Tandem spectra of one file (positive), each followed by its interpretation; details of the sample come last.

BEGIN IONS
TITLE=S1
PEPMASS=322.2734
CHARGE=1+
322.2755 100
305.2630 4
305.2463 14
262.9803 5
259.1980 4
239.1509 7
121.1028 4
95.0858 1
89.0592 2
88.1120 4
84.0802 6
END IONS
Ion formula C20H36NO2+; adduct and structure open. Estimated probability 0.98. tR 1.8 min.
Annotated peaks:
  84.0802 C5H10N+
  88.1120 C5H14N+
  95.0858 C7H11+
  305.2463 C20H33O2+ (NH3 lost)
  322.2755 C20H36NO2+ (precursor)

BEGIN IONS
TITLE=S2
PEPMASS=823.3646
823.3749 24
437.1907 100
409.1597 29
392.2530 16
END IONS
No annotation. tR 0.7 min.

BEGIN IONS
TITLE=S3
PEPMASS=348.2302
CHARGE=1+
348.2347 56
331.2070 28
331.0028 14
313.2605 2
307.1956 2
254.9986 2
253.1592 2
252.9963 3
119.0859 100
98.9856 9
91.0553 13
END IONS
Likely formula C24H26O ([M+NH4]+, ion C24H30NO+). Estimated probability 0.90. tR 2.0 min.
Chance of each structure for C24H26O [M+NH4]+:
  2,4-Bis(1-methyl-1-phenylethyl)phenol, CC(C)(c1ccccc1)c1ccc(O)c(C(C)(C)c2ccccc2)c1 (18%)
  3,5-bis(2-phenylpropan-2-yl)phenol, CC(C)(c1ccccc1)c1cc(O)cc(C(C)(C)c2ccccc2)c1 (3%)
  other (79%)
Annotated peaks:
  91.0553 C7H7+
  119.0859 C9H11+
  331.2070 C24H27O+ (NH3 lost)
  348.2347 C24H30NO+ (precursor)

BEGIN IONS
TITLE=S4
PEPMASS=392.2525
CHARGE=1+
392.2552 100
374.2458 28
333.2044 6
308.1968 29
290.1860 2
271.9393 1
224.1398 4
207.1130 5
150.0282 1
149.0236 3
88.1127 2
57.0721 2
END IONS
Ion formula C21H34N3O4+; adduct and structure open. Likely class: Benzene and substituted derivatives. Estimated probability 0.96. tR 0.7 min.
Annotated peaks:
  88.1127 C5H14N+
  149.0236 C8H5O3+
  207.1130 C11H15N2O2+
  224.1398 C11H18N3O2+
  290.1860 C16H24N3O2+
  308.1968 C16H26N3O3+ (C5H8O lost)
  374.2458 C21H32N3O3+ (H2O lost)
  392.2552 C21H34N3O4+ (precursor)

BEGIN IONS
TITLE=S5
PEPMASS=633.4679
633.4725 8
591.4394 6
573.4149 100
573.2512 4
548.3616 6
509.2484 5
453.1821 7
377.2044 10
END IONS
Unknown. tR 2.3 min.

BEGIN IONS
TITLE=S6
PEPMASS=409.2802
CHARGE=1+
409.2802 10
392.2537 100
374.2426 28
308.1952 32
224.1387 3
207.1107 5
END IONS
Ion formula probably C21H37N4O4+. Estimated probability 0.89. tR 0.8 min.
Annotated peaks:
  308.1952 C16H26N3O3+
  374.2426 C21H32N3O3+ (H2O + NH3 lost)
  392.2537 C21H34N3O4+ (NH3 lost)
  409.2802 C21H37N4O4+ (precursor)

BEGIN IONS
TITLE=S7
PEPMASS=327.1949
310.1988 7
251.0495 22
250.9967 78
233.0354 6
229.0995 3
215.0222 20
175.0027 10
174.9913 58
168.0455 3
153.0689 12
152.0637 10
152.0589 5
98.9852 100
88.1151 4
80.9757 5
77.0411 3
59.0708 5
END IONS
Not annotated. tR 0.9 min.

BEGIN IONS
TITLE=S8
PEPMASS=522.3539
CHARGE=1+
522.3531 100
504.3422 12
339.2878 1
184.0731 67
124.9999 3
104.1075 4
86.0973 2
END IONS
Level 3: LPC 18:1 | C26H52NO7P | [M+H]+. tR 1.7 min.
Annotated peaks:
  104.1075 C5H14NO+
  124.9999 C2H6O4P+
  184.0731 C5H15NO4P+
  504.3422 C26H51NO6P+ (H2O lost)
  522.3531 C26H53NO7P+ (precursor)

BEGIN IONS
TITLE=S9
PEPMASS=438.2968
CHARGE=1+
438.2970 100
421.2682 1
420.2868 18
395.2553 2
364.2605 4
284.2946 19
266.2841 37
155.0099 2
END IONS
LPE O-16:1, C21H44NO6P, [M+H]+ (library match). Belongs to ether lysophosphatidylethanolamine. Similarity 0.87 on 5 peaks. tR 2.0 min.
Annotated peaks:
  155.0099 C3H8O5P+
  266.2841 C18H36N+
  284.2946 C18H38NO+
  364.2605 C18H39NO4P+ (C3H6O2 lost)
  420.2868 C21H43NO5P+ (H2O lost)
  438.2970 C21H45NO6P+ (precursor)

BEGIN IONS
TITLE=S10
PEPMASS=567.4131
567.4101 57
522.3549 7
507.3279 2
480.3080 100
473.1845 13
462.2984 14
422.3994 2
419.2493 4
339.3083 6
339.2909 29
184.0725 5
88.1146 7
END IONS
Unassigned. tR 1.8 min.

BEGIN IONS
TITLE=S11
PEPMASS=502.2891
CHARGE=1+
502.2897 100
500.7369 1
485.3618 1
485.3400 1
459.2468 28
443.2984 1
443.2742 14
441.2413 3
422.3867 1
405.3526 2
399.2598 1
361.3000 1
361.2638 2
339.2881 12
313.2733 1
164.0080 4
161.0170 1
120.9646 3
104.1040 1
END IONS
C23H46NO7P, [M+Na]+: LPE 18:1 or an isomer (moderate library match). Compound class: lysophosphatidylethanolamine. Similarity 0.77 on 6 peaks. tR 1.7 min.
Annotated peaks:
  164.0080 C2H8NNaO4P+
  459.2468 C21H41NaO7P+ (C2H5N lost)
  502.2897 C23H46NNaO7P+ (precursor)

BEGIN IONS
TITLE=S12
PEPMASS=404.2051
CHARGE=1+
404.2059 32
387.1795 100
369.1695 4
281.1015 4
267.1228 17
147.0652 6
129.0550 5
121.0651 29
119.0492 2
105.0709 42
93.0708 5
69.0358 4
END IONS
Likely formula C22H26O6 ([M+NH4]+, ion C22H30NO6+). Estimated probability 0.99. tR 0.4 min.
Chance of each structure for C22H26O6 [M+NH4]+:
  Cc1ccc(C2OC3COC(c4ccc(C)cc4)OC3C(C(O)CO)O2)cc1 (47%)
  Cc1cccc(C2OC3COC(c4cccc(C)c4)OC3C(C(O)CO)O2)c1 (6%)
  Cc1ccccc1C1OC2COC(c3ccccc3C)OC2C(C(O)CO)O1 (5%)
  Cc1ccc(C2OCC(C3OC(c4ccc(C)cc4)OC3C(O)CO)O2)cc1 (4%)
  other (38%)
Annotated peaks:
  93.0708 C7H9+
  105.0709 C8H9+
  121.0651 C8H9O+
  129.0550 C6H9O3+
  147.0652 C6H11O4+
  267.1228 C14H19O5+
  281.1015 C14H17O6+
  369.1695 C22H25O5+ (H2O + NH3 lost)
  387.1795 C22H27O6+ (NH3 lost)
  404.2059 C22H30NO6+ (precursor)

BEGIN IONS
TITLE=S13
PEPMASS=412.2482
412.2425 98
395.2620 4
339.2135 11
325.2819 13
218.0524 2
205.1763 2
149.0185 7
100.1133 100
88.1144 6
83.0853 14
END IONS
Not annotated. tR 1.0 min.

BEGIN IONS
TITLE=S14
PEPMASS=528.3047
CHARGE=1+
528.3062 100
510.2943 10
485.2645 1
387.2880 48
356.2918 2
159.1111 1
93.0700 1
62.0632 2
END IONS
Lipid: LPE 22:5 (C27H46NO7P, [M+H]+). tR 1.4 min.
Annotated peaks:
  387.2880 C25H39O3+
  528.3062 C27H47NO7P+ (precursor)

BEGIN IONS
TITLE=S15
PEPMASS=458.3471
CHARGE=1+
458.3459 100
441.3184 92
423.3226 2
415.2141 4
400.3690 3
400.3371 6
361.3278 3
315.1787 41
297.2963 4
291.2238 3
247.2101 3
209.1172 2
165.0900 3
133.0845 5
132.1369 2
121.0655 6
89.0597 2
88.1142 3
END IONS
Likely formula C25H44O6 ([M+NH4]+, ion C25H48NO6+). Likely class: Benzene and substituted derivatives. Estimated probability 0.97. tR 1.5 min.
Chance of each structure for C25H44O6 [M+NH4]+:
  CCCCCCC(C)(C)c1ccc(OCCOCCOCCOCCOCCO)cc1 (50%)
  CCCCCCCCCc1ccc(OCCOCCOCCOCCOCCO)cc1 (6%)
  CCC(C)CCC(CC)c1ccc(OCCOCCOCCOCCOCCO)cc1 (4%)
  CCCCCC(C)(CC)c1ccc(OCCOCCOCCOCCOCCO)cc1 (4%)
  other (36%)
Annotated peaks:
  121.0655 C8H9O+
  315.1787 C16H27O6+
  441.3184 C25H45O6+ (NH3 lost)
  458.3459 C25H48NO6+ (precursor)

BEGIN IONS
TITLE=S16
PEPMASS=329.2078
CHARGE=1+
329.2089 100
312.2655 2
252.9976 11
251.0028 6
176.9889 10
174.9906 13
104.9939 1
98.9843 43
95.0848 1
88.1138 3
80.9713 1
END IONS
Ion formula C19H30NaO3+; adduct and structure open. Another ion of the same compound would help confirm this. Estimated probability 0.96. tR 0.9 min.

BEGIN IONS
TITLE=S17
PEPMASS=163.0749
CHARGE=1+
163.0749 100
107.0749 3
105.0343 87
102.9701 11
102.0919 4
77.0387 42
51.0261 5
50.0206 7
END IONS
Ion formula C10H11O2+; adduct and structure open. Estimated probability 1.00. tR 1.0 min.
Chance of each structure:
  Allyl benzoate, C=CCOC(=O)c1ccccc1 as [M+H]+ (32%)
  Benzoylacetone, CC(=O)CC(=O)c1ccccc1 as [M+H]+ (7%)
  cyclopropyl benzoate, O=C(OC1CC1)c1ccccc1 as [M+H]+ (4%)
  3-hydroxypropyl benzoate, O=C(OCCCO)c1ccccc1 as [M+H-H2O]+ (3%)
  2-hydroxypropyl benzoate, CC(O)COC(=O)c1ccccc1 as [M+H-H2O]+ (3%)
  other (51%)
Annotated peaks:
  77.0387 C6H5+ (C4H6O2 lost)
  105.0343 C7H5O+ (C3H6O lost)
  163.0749 C10H11O2+ (precursor)

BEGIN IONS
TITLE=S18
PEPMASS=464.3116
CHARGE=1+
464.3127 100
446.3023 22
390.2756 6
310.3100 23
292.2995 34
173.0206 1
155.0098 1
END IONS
Lipid LPE O-18:2 (C23H46NO6P, [M+H]+); chains and positions are not fixed. Estimated probability 0.95. tR 2.1 min.
Annotated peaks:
  292.2995 C20H38N+
  310.3100 C20H40NO+
  390.2756 C20H41NO4P+ (C3H6O2 lost)
  446.3023 C23H45NO5P+ (H2O lost)
  464.3127 C23H47NO6P+ (precursor)

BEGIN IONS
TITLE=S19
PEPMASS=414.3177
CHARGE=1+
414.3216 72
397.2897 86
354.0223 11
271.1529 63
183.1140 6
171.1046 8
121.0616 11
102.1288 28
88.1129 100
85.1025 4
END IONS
Ion formula C23H44NO5+; adduct and structure open. Estimated probability 0.99. tR 1.5 min.
Annotated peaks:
  271.1529 C14H23O5+
  414.3216 C23H44NO5+ (precursor)

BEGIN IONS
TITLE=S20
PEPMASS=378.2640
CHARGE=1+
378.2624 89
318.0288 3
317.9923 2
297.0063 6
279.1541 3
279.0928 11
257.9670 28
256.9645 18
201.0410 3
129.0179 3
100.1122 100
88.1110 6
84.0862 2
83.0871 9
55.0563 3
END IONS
Likely formula C22H35NO4 ([M+H]+, ion C22H36NO4+). Likely class: Benzene and substituted derivatives. Estimated probability 0.92. tR 1.1 min.
Annotated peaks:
  88.1110 C5H14N+
  100.1122 C6H14N+
  378.2624 C22H36NO4+ (precursor)

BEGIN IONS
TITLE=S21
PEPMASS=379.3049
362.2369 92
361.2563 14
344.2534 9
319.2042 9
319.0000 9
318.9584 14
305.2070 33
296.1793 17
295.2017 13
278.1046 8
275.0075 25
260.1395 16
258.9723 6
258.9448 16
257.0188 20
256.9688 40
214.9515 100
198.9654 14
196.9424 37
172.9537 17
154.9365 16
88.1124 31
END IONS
Not annotated. tR 0.5 min.

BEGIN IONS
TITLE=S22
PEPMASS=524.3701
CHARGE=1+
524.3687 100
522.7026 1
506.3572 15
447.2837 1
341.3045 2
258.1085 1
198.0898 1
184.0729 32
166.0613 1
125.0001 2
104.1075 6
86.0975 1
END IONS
[M+H]+ of LPC 18:0, C26H54NO7P (rule-based lipid annotation). tR 2.4 min.
Annotated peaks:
  86.0975 C5H12N+
  104.1075 C5H14NO+
  125.0001 C2H6O4P+
  184.0729 C5H15NO4P+
  341.3045 C21H41O3+
  506.3572 C26H53NO6P+ (H2O lost)
  524.3687 C26H55NO7P+ (precursor)

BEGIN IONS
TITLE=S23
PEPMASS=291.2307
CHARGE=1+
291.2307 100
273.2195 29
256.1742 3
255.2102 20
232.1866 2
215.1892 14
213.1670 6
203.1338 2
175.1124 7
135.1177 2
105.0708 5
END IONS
Ion formula C19H31O2+; adduct and structure open. Estimated probability 1.00. tR 1.2 min.
Chance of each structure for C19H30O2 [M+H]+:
  3-Hydroxyandrostan-16-one, CC12CCC3C(CCC4CC(O)CCC43C)C1CC(=O)C2 (11%)
  Dihydrotestosterone, CC12CCC3C(CCC4CC(=O)CCC43C)C1CCC2O (9%)
  CC12CC3CCC4CC(O)CCC4(C)C3CC1CCC2=O (7%)
  Androsterone, CC12CCC3C(CCC4CC(O)CCC43C)C1CCC2=O (4%)
  other (69%)
Annotated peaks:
  105.0708 C8H9+
  135.1177 C10H15+
  175.1124 C12H15O+
  255.2102 C19H27+ (2 H2O lost)
  273.2195 C19H29O+ (H2O lost)
  291.2307 C19H31O2+ (precursor)

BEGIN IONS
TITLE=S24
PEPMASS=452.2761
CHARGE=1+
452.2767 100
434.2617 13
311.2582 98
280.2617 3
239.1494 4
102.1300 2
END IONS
Level 3: LPE 16:1 | C21H42NO7P | [M+H]+. tR 1.1 min.
Annotated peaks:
  311.2582 C19H35O3+
  452.2767 C21H43NO7P+ (precursor)

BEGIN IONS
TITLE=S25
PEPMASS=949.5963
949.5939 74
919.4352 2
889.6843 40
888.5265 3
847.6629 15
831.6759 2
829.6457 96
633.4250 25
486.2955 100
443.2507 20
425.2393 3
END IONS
No confident match or formula. tR 2.3 min.

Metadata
Organism or sample type: Mus musculus
Material: sciatic nerve
Enos background: +/+
Genotype: db/m
Health: control
Study: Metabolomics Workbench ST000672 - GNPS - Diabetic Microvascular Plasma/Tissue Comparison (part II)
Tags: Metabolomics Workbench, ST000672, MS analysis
